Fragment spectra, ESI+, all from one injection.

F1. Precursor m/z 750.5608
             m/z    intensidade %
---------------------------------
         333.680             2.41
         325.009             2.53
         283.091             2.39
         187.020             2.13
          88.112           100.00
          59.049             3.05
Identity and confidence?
No confident match or formula.

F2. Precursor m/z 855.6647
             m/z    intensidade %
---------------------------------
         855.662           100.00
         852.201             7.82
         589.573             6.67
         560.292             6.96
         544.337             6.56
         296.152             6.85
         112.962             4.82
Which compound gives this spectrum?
Not annotated.

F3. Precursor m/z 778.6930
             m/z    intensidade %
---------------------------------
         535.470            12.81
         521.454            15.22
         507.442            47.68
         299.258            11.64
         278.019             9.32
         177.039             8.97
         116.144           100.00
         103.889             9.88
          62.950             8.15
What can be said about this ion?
The ion is C48H92NO6+. Likely class: Glycerolipids. Estimated probability 0.94.
Fragment ions: m/z 177.039 C6H9O6+ | m/z 299.258 C18H35O3+ | m/z 507.442 C32H59O4+

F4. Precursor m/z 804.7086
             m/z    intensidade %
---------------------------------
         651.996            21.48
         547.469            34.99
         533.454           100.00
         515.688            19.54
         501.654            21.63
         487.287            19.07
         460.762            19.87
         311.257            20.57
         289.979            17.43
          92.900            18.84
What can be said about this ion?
triacylglycerol; TG 47:3; C50H90O6; [M+NH4]+.
Fragment ions: m/z 311.257 C19H35O3+

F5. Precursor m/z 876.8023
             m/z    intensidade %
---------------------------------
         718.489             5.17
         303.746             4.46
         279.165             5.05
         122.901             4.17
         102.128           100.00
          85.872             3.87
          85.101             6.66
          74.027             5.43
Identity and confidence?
The ion is C55H106NO6+. Estimated probability 0.91.
Fragment ions: m/z 85.101 C6H13+

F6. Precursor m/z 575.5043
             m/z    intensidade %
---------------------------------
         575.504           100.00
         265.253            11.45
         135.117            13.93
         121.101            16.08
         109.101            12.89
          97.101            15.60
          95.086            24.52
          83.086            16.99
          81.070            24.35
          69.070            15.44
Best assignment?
The ion is C37H67O4+. Likely class: Glycerolipids. Estimated probability 1.00.
Fragment ions: m/z 69.070 C5H9+ | m/z 81.070 C6H9+ | m/z 83.086 C6H11+ | m/z 95.086 C7H11+ | m/z 97.101 C7H13+ | m/z 109.101 C8H13+ | m/z 121.101 C9H13+ | m/z 135.117 C10H15+ | m/z 265.253 C18H33O+ | m/z 575.504 C37H67O4+ (precursor)

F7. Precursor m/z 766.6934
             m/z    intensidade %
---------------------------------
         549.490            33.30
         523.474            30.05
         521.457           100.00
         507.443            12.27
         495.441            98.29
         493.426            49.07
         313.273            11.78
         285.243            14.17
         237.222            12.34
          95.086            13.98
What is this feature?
triacylglycerol; TG 44:1; C47H88O6; [M+NH4]+.
Fragment ions: m/z 95.086 C7H11+ | m/z 237.222 C16H29O+ | m/z 285.243 C17H33O3+ | m/z 313.273 C19H37O3+ | m/z 493.426 C31H57O4+ | m/z 495.441 C31H59O4+ | m/z 507.443 C32H59O4+ | m/z 521.457 C33H61O4+ | m/z 523.474 C33H63O4+ | m/z 549.490 C35H65O4+

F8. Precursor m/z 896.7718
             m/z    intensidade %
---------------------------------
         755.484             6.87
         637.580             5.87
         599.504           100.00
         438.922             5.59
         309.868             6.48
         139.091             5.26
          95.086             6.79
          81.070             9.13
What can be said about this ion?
triacylglycerol; TG 54:6; C57H98O6; [M+NH4]+.
Fragment ions: m/z 81.070 C6H9+ | m/z 95.086 C7H11+ | m/z 599.504 C39H67O4+

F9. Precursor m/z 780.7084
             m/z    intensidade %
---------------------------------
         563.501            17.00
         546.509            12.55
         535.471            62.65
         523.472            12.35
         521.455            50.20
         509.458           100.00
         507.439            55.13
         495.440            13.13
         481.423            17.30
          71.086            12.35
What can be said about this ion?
Lipid: TG 45:1 (C48H90O6, [M+NH4]+).
Fragment ions: m/z 71.086 C5H11+ | m/z 495.440 C31H59O4+ | m/z 507.439 C32H59O4+ | m/z 509.458 C32H61O4+ | m/z 521.455 C33H61O4+ | m/z 523.472 C33H63O4+ | m/z 535.471 C34H63O4+ | m/z 546.509 C32H68NO5+

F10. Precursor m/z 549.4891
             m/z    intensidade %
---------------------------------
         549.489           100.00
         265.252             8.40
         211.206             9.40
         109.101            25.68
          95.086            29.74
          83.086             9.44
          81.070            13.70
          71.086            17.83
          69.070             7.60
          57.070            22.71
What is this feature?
Likely formula C35H66O5 ([M+H-H2O]+, ion C35H65O4+). Likely class: Glycerolipids. Estimated probability 0.94.
Fragment ions: m/z 57.070 C4H9+ | m/z 69.070 C5H9+ | m/z 71.086 C5H11+ | m/z 81.070 C6H9+ | m/z 83.086 C6H11+ | m/z 95.086 C7H11+ | m/z 109.101 C8H13+ | m/z 211.206 C14H27O+ | m/z 265.252 C18H33O+ | m/z 549.489 C35H65O4+ (precursor)

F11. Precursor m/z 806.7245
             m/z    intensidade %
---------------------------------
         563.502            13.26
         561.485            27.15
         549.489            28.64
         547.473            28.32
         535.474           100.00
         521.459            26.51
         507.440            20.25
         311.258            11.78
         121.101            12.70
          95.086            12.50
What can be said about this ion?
Level 3: TG 47:2 | C50H92O6 | [M+NH4]+.
Fragment ions: m/z 95.086 C7H11+ | m/z 121.101 C9H13+ | m/z 311.258 C19H35O3+ | m/z 507.440 C32H59O4+ | m/z 521.459 C33H61O4+ | m/z 535.474 C34H63O4+ | m/z 547.473 C35H63O4+ | m/z 549.489 C35H65O4+ | m/z 563.502 C36H67O4+

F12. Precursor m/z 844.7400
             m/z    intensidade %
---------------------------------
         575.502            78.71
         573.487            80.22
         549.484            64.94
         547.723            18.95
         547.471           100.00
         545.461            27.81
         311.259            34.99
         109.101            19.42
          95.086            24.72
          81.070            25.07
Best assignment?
[M+NH4]+ of TG 50:4, C53H94O6 (rule-based lipid annotation).
Fragment ions: m/z 81.070 C6H9+ | m/z 95.086 C7H11+ | m/z 109.101 C8H13+ | m/z 311.259 C19H35O3+ | m/z 547.471 C35H63O4+ | m/z 573.487 C37H65O4+ | m/z 575.502 C37H67O4+

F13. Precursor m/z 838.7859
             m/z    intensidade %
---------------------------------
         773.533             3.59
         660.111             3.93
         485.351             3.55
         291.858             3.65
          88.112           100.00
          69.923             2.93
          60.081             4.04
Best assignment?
The ion is C52H104NO6+. Estimated probability 0.92.

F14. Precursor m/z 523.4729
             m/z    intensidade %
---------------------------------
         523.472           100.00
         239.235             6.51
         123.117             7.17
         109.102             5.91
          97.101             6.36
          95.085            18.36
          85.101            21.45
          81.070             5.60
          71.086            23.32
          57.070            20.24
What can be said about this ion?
Likely formula C33H64O5 ([M+H-H2O]+, ion C33H63O4+). Likely class: Glycerolipids. Estimated probability 0.92.
Fragment ions: m/z 57.070 C4H9+ | m/z 71.086 C5H11+ | m/z 81.070 C6H9+ | m/z 85.101 C6H13+ | m/z 95.085 C7H11+ | m/z 97.101 C7H13+ | m/z 109.102 C8H13+ | m/z 123.117 C9H15+ | m/z 523.472 C33H63O4+ (precursor)

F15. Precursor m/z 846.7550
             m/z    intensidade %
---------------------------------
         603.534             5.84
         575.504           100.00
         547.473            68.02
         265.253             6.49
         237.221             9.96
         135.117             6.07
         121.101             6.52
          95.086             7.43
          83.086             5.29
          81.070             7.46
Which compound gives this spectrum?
triacylglycerol; TG 50:3; C53H96O6; [M+NH4]+.
Fragment ions: m/z 81.070 C6H9+ | m/z 83.086 C6H11+ | m/z 95.086 C7H11+ | m/z 121.101 C9H13+ | m/z 135.117 C10H15+ | m/z 237.221 C16H29O+ | m/z 265.253 C18H33O+ | m/z 547.473 C35H63O4+ | m/z 575.504 C37H67O4+ | m/z 603.534 C39H71O4+

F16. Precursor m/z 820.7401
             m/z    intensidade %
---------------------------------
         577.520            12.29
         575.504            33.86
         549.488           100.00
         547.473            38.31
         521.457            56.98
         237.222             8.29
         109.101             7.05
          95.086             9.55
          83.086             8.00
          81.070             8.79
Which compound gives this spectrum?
Level 3: TG 48:2 | C51H94O6 | [M+NH4]+.
Fragment ions: m/z 81.070 C6H9+ | m/z 83.086 C6H11+ | m/z 95.086 C7H11+ | m/z 109.101 C8H13+ | m/z 237.222 C16H29O+ | m/z 521.457 C33H61O4+ | m/z 547.473 C35H63O4+ | m/z 549.488 C35H65O4+ | m/z 575.504 C37H67O4+ | m/z 577.520 C37H69O4+

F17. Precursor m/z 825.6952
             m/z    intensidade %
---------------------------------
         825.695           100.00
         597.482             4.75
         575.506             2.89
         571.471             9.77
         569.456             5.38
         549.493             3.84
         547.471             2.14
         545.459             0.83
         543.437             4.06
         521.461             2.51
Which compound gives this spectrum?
Likely formula C51H94O6 ([M+Na]+, ion C51H94NaO6+). Likely class: Glycerolipids. Estimated probability 0.96.
Fragment ions: m/z 543.437 C33H60NaO4+ | m/z 545.459 C35H61O4+ | m/z 569.456 C35H62NaO4+ | m/z 575.506 C37H67O4+ | m/z 825.695 C51H94NaO6+ (precursor)

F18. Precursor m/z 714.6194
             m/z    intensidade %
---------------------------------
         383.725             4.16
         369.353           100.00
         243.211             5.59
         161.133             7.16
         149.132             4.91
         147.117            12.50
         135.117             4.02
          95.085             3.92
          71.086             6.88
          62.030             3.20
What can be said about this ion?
CE 22:6, C49H76O2, [M+NH4]+; cholesteryl ester by its class-specific fragments.
Fragment ions: m/z 71.086 C5H11+ | m/z 135.117 C10H15+ | m/z 147.117 C11H15+ | m/z 149.132 C11H17+ | m/z 161.133 C12H17+ | m/z 243.211 C18H27+ | m/z 369.353 C27H45+

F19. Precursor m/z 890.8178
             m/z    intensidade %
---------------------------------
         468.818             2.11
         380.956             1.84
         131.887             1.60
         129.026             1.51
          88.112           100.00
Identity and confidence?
The ion is C56H108NO6+. Estimated probability 0.93.

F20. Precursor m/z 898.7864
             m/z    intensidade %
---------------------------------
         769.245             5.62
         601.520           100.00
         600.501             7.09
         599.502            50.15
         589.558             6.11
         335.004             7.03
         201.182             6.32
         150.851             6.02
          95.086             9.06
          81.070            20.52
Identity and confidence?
[M+NH4]+ of TG 54:5, C57H100O6 (rule-based lipid annotation).
Fragment ions: m/z 81.070 C6H9+ | m/z 95.086 C7H11+ | m/z 599.502 C39H67O4+ | m/z 600.501 C38H66NO4+ | m/z 601.520 C39H69O4+

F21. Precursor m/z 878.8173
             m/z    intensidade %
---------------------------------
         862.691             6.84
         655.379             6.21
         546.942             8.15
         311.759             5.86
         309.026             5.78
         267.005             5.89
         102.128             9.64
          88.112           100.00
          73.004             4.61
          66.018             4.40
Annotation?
The ion is C55H108NO6+. Estimated probability 0.94.

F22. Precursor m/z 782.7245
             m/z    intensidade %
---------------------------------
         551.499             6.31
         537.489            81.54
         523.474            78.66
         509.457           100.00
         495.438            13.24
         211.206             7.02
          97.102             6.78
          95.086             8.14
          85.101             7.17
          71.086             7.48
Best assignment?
triacylglycerol; TG 45:0; C48H92O6; [M+NH4]+.
Fragment ions: m/z 71.086 C5H11+ | m/z 85.101 C6H13+ | m/z 95.086 C7H11+ | m/z 97.102 C7H13+ | m/z 211.206 C14H27O+ | m/z 509.457 C32H61O4+ | m/z 523.474 C33H63O4+ | m/z 537.489 C34H65O4+

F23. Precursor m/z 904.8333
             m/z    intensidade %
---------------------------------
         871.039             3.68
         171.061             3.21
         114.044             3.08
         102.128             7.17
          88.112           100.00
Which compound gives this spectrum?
The ion is C57H110NO6+. Likely class: Glycerolipids. Estimated probability 0.92.

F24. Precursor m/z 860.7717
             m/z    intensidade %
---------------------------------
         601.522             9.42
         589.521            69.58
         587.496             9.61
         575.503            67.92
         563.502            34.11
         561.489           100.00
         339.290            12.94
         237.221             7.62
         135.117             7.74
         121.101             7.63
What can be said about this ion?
Lipid: TG 51:3 (C54H98O6, [M+NH4]+). Sum composition; the individual chains are not resolved.
Fragment ions: m/z 121.101 C9H13+ | m/z 135.117 C10H15+ | m/z 237.221 C16H29O+ | m/z 339.290 C21H39O3+ | m/z 561.489 C36H65O4+ | m/z 563.502 C36H67O4+ | m/z 575.503 C37H67O4+ | m/z 589.521 C38H69O4+ | m/z 601.522 C39H69O4+

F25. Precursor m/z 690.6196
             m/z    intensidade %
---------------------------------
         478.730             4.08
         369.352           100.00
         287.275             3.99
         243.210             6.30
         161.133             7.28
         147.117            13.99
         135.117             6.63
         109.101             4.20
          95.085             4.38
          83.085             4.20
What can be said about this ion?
Level 3: CE 20:4 | C47H76O2 | [M+NH4]+.
Fragment ions: m/z 83.085 C6H11+ | m/z 95.085 C7H11+ | m/z 109.101 C8H13+ | m/z 135.117 C10H15+ | m/z 147.117 C11H15+ | m/z 161.133 C12H17+ | m/z 369.352 C27H45+

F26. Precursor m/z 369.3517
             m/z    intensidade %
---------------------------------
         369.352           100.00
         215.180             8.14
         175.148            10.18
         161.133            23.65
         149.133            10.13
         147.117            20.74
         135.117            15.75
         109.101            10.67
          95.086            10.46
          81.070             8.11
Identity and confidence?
The ion is C27H45+. Likely class: Steroids and steroid derivatives. Estimated probability 1.00.
Fragment ions: m/z 81.070 C6H9+ | m/z 95.086 C7H11+ | m/z 109.101 C8H13+ | m/z 135.117 C10H15+ | m/z 147.117 C11H15+ | m/z 149.133 C11H17+ | m/z 161.133 C12H17+ | m/z 175.148 C13H19+ | m/z 215.180 C16H23+ | m/z 369.352 C27H45+ (precursor)

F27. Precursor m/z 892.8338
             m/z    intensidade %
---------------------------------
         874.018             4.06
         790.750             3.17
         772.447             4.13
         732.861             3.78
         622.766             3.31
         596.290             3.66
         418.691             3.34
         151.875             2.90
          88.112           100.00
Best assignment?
The ion is C56H110NO6+. Estimated probability 0.92.

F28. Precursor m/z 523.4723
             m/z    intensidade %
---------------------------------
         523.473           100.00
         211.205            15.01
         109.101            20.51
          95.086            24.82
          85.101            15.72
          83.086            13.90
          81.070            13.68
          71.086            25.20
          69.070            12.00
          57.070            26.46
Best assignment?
The ion is C33H63O4+. Likely class: Glycerolipids. Estimated probability 1.00.
Fragment ions: m/z 57.070 C4H9+ | m/z 69.070 C5H9+ | m/z 71.086 C5H11+ | m/z 81.070 C6H9+ | m/z 83.086 C6H11+ | m/z 85.101 C6H13+ | m/z 95.086 C7H11+ | m/z 109.101 C8H13+ | m/z 211.205 C14H27O+ | m/z 523.473 C33H63O4+ (precursor)

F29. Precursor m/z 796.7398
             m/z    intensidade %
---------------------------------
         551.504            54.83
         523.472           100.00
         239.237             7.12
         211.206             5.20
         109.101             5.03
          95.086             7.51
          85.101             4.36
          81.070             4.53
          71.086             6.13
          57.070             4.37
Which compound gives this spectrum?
Level 3: TG 46:0 | C49H94O6 | [M+NH4]+.
Fragment ions: m/z 57.070 C4H9+ | m/z 71.086 C5H11+ | m/z 81.070 C6H9+ | m/z 85.101 C6H13+ | m/z 95.086 C7H11+ | m/z 109.101 C8H13+ | m/z 211.206 C14H27O+ | m/z 239.237 C16H31O+ | m/z 523.472 C33H63O4+ | m/z 551.504 C35H67O4+

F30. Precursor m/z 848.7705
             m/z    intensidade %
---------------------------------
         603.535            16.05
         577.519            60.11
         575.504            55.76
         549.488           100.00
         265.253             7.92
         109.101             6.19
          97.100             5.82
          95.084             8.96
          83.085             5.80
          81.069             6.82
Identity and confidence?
Level 3: TG 50:2 | C53H98O6 | [M+NH4]+.
Fragment ions: m/z 109.101 C8H13+ | m/z 265.253 C18H33O+ | m/z 549.488 C35H65O4+ | m/z 575.504 C37H67O4+ | m/z 577.519 C37H69O4+ | m/z 603.535 C39H71O4+

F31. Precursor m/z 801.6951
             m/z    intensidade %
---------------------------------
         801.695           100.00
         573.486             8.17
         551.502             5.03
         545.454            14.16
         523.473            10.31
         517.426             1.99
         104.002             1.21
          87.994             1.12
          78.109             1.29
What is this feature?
Likely formula C49H94O6 ([M+Na]+, ion C49H94NaO6+). Likely class: Glycerolipids. Estimated probability 0.93.
Fragment ions: m/z 517.426 C31H58NaO4+ | m/z 523.473 C33H63O4+ | m/z 545.454 C33H62NaO4+ | m/z 573.486 C35H66NaO4+ | m/z 801.695 C49H94NaO6+ (precursor)

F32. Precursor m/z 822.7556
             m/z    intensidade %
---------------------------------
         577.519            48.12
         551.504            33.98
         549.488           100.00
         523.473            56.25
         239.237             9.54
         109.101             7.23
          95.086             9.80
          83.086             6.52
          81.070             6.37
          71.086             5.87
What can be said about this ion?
[M+NH4]+ of TG 48:1, C51H96O6 (rule-based lipid annotation).
Fragment ions: m/z 71.086 C5H11+ | m/z 81.070 C6H9+ | m/z 83.086 C6H11+ | m/z 95.086 C7H11+ | m/z 109.101 C8H13+ | m/z 239.237 C16H31O+ | m/z 523.473 C33H63O4+ | m/z 549.488 C35H65O4+ | m/z 551.504 C35H67O4+ | m/z 577.519 C37H69O4+

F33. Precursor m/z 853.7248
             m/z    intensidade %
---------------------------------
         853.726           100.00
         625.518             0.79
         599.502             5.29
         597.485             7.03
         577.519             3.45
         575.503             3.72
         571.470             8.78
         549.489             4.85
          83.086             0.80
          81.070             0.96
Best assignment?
Likely formula C53H98O6 ([M+Na]+, ion C53H98NaO6+). Likely class: Glycerolipids. Estimated probability 0.93.
Fragment ions: m/z 81.070 C6H9+ | m/z 83.086 C6H11+ | m/z 549.489 C35H65O4+ | m/z 597.485 C37H66NaO4+ | m/z 625.518 C39H70NaO4+ | m/z 853.726 C53H98NaO6+ (precursor)

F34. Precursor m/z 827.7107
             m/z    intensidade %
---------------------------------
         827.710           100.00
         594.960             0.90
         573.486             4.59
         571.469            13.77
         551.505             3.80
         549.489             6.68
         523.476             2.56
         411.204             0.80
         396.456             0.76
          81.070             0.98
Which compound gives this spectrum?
Likely formula C51H96O6 ([M+Na]+, ion C51H96NaO6+). Likely class: Glycerolipids. Estimated probability 0.94.
Fragment ions: m/z 81.070 C6H9+ | m/z 549.489 C35H65O4+ | m/z 551.505 C35H67O4+ | m/z 571.469 C35H64NaO4+ | m/z 827.710 C51H96NaO6+ (precursor)

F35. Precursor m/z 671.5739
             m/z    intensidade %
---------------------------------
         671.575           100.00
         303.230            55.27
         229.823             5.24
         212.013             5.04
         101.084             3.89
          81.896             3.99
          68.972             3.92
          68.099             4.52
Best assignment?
Lipid CE 18:2 (C45H76O2, [M+Na]+); chains and positions are not fixed. Another ion of the same compound would help confirm this. Estimated probability 0.91.
Fragment ions: m/z 303.230 C18H32NaO2+ | m/z 671.575 C45H76NaO2+ (precursor)

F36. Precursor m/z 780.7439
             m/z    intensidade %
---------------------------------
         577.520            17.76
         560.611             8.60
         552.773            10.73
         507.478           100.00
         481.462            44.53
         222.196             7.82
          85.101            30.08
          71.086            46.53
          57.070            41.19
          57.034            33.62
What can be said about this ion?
Likely formula C49H94O5 ([M+NH4]+, ion C49H98NO5+). Likely class: Glycerolipids. Estimated probability 0.96.
Fragment ions: m/z 57.034 C3H5O+ | m/z 57.070 C4H9+ | m/z 71.086 C5H11+ | m/z 85.101 C6H13+ | m/z 481.462 C31H61O3+ | m/z 507.478 C33H63O3+ | m/z 560.611 C39H78N+

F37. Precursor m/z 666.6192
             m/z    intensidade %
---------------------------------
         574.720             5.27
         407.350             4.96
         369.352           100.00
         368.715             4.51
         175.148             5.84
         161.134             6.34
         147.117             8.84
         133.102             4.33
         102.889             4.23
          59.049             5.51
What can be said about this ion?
[M+NH4]+ of CE 18:2, C45H76O2 (rule-based lipid annotation).
Fragment ions: m/z 59.049 C3H7O+ | m/z 133.102 C10H13+ | m/z 147.117 C11H15+ | m/z 175.148 C13H19+ | m/z 369.352 C27H45+

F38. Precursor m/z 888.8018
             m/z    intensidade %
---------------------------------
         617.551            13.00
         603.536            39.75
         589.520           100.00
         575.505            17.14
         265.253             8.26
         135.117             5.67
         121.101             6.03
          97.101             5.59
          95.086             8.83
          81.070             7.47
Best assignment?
Level 3: TG 53:3 | C56H102O6 | [M+NH4]+.
Fragment ions: m/z 81.070 C6H9+ | m/z 95.086 C7H11+ | m/z 97.101 C7H13+ | m/z 121.101 C9H13+ | m/z 135.117 C10H15+ | m/z 265.253 C18H33O+ | m/z 575.505 C37H67O4+ | m/z 589.520 C38H69O4+ | m/z 603.536 C39H71O4+ | m/z 617.551 C40H73O4+

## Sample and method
Species: Homo sapiens
MS platform: Thermo Q Exactive Orbitrap
Study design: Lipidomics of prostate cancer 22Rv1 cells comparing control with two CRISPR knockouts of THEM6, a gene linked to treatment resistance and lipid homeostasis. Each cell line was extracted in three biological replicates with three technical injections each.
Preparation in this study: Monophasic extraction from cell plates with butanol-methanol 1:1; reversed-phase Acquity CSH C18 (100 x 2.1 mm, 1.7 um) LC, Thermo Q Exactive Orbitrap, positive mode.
Material: prostate cancer cells
Extract: butanol-methanol 1:1
Strain: 22Rv1
Genotype: wild type control
Project: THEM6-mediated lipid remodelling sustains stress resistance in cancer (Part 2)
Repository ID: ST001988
